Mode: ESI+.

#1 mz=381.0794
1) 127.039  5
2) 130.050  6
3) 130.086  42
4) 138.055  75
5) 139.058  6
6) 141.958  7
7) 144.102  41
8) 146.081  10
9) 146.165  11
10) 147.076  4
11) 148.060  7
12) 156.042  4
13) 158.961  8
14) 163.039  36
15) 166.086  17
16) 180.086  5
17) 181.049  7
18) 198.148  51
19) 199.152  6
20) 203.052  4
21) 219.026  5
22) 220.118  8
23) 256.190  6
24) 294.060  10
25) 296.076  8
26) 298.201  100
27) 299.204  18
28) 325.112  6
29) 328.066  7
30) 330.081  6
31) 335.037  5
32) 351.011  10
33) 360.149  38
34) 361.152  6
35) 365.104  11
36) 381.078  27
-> Not annotated.

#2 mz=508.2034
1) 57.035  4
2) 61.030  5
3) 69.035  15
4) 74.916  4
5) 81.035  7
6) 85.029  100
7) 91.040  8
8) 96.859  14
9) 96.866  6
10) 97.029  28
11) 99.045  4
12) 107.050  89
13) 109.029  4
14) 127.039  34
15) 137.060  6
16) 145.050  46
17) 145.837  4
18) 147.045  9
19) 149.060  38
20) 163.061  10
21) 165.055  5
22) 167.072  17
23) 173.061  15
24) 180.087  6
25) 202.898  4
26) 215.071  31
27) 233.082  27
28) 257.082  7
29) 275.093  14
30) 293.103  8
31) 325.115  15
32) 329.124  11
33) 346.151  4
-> Likely formula C21H30O13 ([M+NH4]+, ion C21H34NO13+). Class: Organooxygen compounds.
Peak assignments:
57.035: C3H5O+
69.035: C4H5O+
81.035: C5H5O+
85.029: C4H5O2+
91.040: C3H7O3+
97.029: C5H5O2+
99.045: C5H7O2+
107.050: C7H7O+
109.029: C6H5O2+
127.039: C6H7O3+
137.060: C8H9O2+
145.050: C6H9O4+
147.045: C9H7O2+
149.060: C9H9O2+
163.061: C6H11O5+
165.055: C9H9O3+
167.072: C9H11O3+
173.061: C11H9O2+
180.087: C6H14NO5+
215.071: C13H11O3+
233.082: C13H13O4+
257.082: C15H13O4+
275.093: C15H15O5+
325.115: C12H21O10+
329.124: C15H21O8+

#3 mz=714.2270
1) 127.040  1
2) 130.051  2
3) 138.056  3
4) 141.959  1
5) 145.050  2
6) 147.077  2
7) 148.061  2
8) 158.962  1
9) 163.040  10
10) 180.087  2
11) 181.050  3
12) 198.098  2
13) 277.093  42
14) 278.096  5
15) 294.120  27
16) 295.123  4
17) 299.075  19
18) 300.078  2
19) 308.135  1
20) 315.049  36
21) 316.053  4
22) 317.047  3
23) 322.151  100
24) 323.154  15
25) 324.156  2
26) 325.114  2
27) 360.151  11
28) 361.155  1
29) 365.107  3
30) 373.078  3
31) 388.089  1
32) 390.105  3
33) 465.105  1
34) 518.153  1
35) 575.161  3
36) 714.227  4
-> Not annotated.

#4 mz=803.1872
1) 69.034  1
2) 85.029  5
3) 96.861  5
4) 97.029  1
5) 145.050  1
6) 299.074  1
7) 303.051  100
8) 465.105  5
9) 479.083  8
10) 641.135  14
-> Likely formula C33H38O23 ([M+H]+, ion C33H39O23+). Class: Flavonoids.
Peak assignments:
85.029: C4H5O2+
303.051: C15H11O7+
465.105: C21H21O12+
479.083: C21H19O13+
641.135: C27H29O18+
Chance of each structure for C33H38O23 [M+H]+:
Quercetin 3-gentiobioside-7-glucuronide, O=C(O)C1OC(Oc2cc(O)c3c(=O)c(OC4OC(COC5OC(CO)C(O)C(O)C5O)C(O)C(O)C4O)c(-c4ccc(O)c(O)c4)oc3c2)C(O)C(O)C1O 0.17
Quercetin 7-glucuronoside 3-sophoroside, O=C(O)C1OC(Oc2cc(O)c3c(=O)c(OC4OC(CO)C(O)C(O)C4OC4OC(CO)C(O)C(O)C4O)c(-c4ccc(O)c(O)c4)oc3c2)C(O)C(O)C1O 0.15
O=C(O)C1OC(Oc2cc(O)c3c(=O)c(OC4OC(CO)C(OC5OC(CO)C(O)C(O)C5O)C(O)C4O)c(-c4ccc(O)c(O)c4)oc3c2)C(O)C(O)C1O (in silico) 0.03
not listed 0.65

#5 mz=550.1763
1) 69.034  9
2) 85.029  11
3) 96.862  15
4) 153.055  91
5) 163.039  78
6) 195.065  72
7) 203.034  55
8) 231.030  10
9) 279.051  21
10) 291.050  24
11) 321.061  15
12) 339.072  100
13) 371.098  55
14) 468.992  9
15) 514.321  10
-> Likely formula C22H28O15 ([M+NH4]+, ion C22H32NO15+).
Peak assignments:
69.034: C4H5O+
85.029: C4H5O2+
153.055: C8H9O3+
163.039: C9H7O3+
195.065: C10H11O4+
203.034: C11H7O4+
231.030: C12H7O5+
279.051: C13H11O7+
291.050: C14H11O7+
339.072: C15H15O9+
371.098: C16H19O10+

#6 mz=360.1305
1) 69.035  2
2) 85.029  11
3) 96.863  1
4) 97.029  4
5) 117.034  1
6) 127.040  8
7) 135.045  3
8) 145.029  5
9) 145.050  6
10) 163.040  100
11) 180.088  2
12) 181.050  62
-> Glucocaffeic acid, O=C(O)C=Cc1ccc(OC2OC(CO)C(O)C(O)C2O)c(O)c1 or a close isomer (C15H18O9, [M+NH4]+). Class: Organooxygen compounds.
Peak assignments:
85.029: C4H5O2+
127.040: C6H7O3+
145.029: C9H5O2+
145.050: C6H9O4+
163.040: C9H7O3+
181.050: C9H9O4+
Chance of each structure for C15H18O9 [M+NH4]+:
Glucocaffeic acid, O=C(O)C=Cc1ccc(OC2OC(CO)C(O)C(O)C2O)c(O)c1 0.22
Caffeic acid 3-glucoside, O=C(O)C=Cc1ccc(O)c(OC2OC(CO)C(O)C(O)C2O)c1 0.21
Caffeic acid hexoside, O=C(C=Cc1ccc(O)c(O)c1)OC1OC(CO)C(O)C(O)C1O 0.11
not listed 0.46

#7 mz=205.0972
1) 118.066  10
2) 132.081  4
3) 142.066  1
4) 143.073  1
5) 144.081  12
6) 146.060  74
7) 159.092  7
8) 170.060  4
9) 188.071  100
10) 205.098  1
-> [M+H]+ of Tryptophan (C11H12N2O2); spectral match. [nH]1cc(CC(N)C(=O)O)c2ccccc12 Could also be O=C(O)CNCc1c[nH]c2ccccc12. Belongs to Indoles and derivatives.
Peak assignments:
118.066: C8H8N+ (C3H5NO2 lost)
132.081: C9H10N+ (C2H3NO2 lost)
142.066: C10H8N+ (CH5NO2 lost)
144.081: C10H10N+ (CH3NO2 lost)
146.060: C9H8NO+ (C2H5NO lost)
159.092: C10H11N2+ (CH2O2 lost)
170.060: C11H8NO+ (H2O + NH3 lost)
188.071: C11H10NO2+ (NH3 lost)
205.098: C11H13N2O2+ (precursor)

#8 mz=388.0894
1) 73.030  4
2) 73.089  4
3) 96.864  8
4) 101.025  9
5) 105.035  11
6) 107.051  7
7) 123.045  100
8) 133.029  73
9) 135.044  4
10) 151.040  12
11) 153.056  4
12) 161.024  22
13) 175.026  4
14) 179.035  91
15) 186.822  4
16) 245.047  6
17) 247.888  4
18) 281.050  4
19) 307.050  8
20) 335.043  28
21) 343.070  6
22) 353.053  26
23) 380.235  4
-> Likely formula C15H14O11 ([M+NH4]+, ion C15H18NO11+).
Peak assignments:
101.025: C4H5O3+
105.035: C7H5O+
107.051: C7H7O+
123.045: C7H7O2+
133.029: C8H5O2+
151.040: C8H7O3+
153.056: C8H9O3+
161.024: C9H5O3+
179.035: C9H7O4+
245.047: C13H9O5+
335.043: C15H11O9+ (2 H2O + NH3 lost)
353.053: C15H13O10+ (H2O + NH3 lost)

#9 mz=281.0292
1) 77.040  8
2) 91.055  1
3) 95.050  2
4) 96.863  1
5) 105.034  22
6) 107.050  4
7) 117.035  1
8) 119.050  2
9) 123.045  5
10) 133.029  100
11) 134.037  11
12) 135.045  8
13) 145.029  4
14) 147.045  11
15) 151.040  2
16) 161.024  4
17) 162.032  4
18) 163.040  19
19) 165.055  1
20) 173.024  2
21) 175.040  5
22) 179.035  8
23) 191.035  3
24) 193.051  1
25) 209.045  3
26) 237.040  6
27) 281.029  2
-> The ion is C12H9O8+.
Peak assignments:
77.040: C6H5+
105.034: C7H5O+
133.029: C8H5O2+
134.037: C8H6O2+•
135.045: C8H7O2+
145.029: C9H5O2+
147.045: C9H7O2+
161.024: C9H5O3+
163.040: C9H7O3+
175.040: C10H7O3+
179.035: C9H7O4+
237.040: C11H9O6+ (CO2 lost)
281.029: C12H9O8+ (precursor)

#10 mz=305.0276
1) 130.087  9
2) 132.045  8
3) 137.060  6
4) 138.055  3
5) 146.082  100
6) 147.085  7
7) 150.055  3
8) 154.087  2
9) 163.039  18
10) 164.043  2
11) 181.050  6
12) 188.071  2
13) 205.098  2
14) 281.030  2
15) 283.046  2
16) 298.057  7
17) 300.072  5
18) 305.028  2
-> No annotation.

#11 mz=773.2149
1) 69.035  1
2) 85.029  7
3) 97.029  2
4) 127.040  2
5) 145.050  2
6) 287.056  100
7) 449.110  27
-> The ion is C33H41O21+. Class: Flavonoids.
Peak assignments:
85.029: C4H5O2+
287.056: C15H11O6+
449.110: C21H21O11+

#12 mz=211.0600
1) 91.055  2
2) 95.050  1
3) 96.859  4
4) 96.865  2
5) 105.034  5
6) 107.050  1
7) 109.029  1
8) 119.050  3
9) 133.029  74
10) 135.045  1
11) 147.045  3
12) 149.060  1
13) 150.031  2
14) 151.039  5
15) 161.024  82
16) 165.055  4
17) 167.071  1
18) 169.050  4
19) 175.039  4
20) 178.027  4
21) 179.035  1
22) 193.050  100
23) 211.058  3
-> Likely formula C10H10O5 ([M+H]+, ion C10H11O5+).
Peak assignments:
105.034: C7H5O+
133.029: C8H5O2+ (C2H6O3 lost)
151.039: C8H7O3+ (C2H4O2 lost)
161.024: C9H5O3+ (CH6O2 lost)
169.050: C8H9O4+ (C2H2O lost)
193.050: C10H9O4+ (H2O lost)
Chance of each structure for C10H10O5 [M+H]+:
Hydroxyferulic acid, COc1cc(C=CC(=O)O)cc(O)c1O 0.48
not listed 0.52

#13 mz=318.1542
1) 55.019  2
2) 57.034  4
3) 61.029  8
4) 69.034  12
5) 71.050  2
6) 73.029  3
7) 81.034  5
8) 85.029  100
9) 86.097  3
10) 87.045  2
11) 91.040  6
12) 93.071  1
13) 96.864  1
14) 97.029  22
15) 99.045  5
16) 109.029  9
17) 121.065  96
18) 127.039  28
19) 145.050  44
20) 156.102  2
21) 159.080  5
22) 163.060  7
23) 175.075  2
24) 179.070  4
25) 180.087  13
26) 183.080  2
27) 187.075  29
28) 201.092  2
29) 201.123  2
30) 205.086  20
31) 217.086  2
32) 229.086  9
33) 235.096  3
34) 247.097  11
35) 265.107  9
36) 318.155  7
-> Neutral formula C14H20O7 ([M+NH4]+); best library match Salidroside, SMILES OCC1OC(OCCc2ccc(O)cc2)C(O)C(O)C1O. The spectrum does not separate it from 2-[4-(2-hydroxyethyl)phenoxy]-6-(hydroxymethyl)oxane-3,4,5-triol (OCCc1ccc(OC2OC(CO)C(O)C(O)C2O)cc1). Class: Organooxygen compounds.
Peak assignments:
55.019: C3H3O+
57.034: C3H5O+
61.029: C2H5O2+
69.034: C4H5O+
71.050: C4H7O+
73.029: C3H5O2+
81.034: C5H5O+
85.029: C4H5O2+
87.045: C4H7O2+
91.040: C3H7O3+
97.029: C5H5O2+
99.045: C5H7O2+
109.029: C6H5O2+
121.065: C8H9O+
127.039: C6H7O3+
145.050: C6H9O4+
159.080: C11H11O+
163.060: C6H11O5+
187.075: C12H11O2+
201.092: C13H13O2+
205.086: C12H13O3+
229.086: C14H13O3+ (H11NO4 lost)
247.097: C14H15O4+ (H9NO3 lost)
318.155: C14H24NO7+ (precursor)

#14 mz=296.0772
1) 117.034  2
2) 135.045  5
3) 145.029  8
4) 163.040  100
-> The ion is C13H14NO7+. Class: Carboxylic acids and derivatives.
Peak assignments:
135.045: C8H7O2+
145.029: C9H5O2+
163.040: C9H7O3+

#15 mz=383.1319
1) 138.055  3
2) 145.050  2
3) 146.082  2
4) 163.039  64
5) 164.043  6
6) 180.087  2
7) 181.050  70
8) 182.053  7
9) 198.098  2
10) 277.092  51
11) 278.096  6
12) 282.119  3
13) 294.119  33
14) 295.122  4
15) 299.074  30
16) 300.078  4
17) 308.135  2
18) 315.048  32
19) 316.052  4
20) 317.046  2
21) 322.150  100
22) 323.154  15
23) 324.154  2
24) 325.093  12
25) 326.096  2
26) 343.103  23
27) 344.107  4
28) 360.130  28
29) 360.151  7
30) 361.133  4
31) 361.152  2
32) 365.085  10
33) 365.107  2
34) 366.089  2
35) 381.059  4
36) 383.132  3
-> No confident match or formula.

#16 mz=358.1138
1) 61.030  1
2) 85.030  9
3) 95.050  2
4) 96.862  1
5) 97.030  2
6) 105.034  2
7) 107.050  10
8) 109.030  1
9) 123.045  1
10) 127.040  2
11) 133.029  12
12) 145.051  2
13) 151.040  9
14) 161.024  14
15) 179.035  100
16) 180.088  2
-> The ion is C15H20NO9+. Class: Coumarins and derivatives.
Peak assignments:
85.030: C4H5O2+
107.050: C7H7O+
133.029: C8H5O2+
151.040: C8H7O3+
161.024: C9H5O3+
179.035: C9H7O4+

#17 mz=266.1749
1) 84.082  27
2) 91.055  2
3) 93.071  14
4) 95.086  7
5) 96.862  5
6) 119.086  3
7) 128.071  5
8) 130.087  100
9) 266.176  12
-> The ion is C15H24NO3+. Class: Carboxylic acids and derivatives.
Peak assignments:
84.082: C5H10N+
93.071: C7H9+
95.086: C7H11+
128.071: C6H10NO2+
130.087: C6H12NO2+
266.176: C15H24NO3+ (precursor)

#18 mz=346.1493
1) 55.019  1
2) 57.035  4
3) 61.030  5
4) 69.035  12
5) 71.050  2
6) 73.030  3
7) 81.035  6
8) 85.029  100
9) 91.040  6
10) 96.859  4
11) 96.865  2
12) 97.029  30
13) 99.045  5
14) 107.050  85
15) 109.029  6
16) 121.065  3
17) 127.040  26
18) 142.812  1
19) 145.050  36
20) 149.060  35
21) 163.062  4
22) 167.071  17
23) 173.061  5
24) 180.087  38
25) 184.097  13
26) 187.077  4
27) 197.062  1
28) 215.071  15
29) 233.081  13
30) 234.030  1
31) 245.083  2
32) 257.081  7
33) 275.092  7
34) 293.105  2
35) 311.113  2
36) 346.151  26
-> The ion is C15H24NO8+. Class: Organooxygen compounds.
Peak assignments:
61.030: C2H5O2+
69.035: C4H5O+
81.035: C5H5O+
85.029: C4H5O2+
91.040: C3H7O3+
97.029: C5H5O2+
99.045: C5H7O2+
107.050: C7H7O+
109.029: C6H5O2+
127.040: C6H7O3+
145.050: C6H9O4+
149.060: C9H9O2+
163.062: C6H11O5+
167.071: C9H11O3+
173.061: C11H9O2+
180.087: C6H14NO5+
184.097: C9H14NO3+
215.071: C13H11O3+
233.081: C13H13O4+
275.092: C15H15O5+ (H9NO3 lost)
346.151: C15H24NO8+ (precursor)
